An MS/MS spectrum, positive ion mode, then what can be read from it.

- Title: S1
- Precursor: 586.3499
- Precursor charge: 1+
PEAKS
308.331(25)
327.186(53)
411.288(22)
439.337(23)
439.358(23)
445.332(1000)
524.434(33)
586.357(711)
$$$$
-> Lipid: PE 25:4 (C30H52NO8P, [M+H]+). tR 2.7 min.
Peaks: m/z 586.357 C30H53NO8P+ precursor; m/z 445.332 C28H45O4+ (C2H8NO4P lost)

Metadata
Sample origin: Mus musculus
Strain: C57BL/6
Treatment: control diet
Time: 16 weeks of age
Material: dorsal root ganglia
Project: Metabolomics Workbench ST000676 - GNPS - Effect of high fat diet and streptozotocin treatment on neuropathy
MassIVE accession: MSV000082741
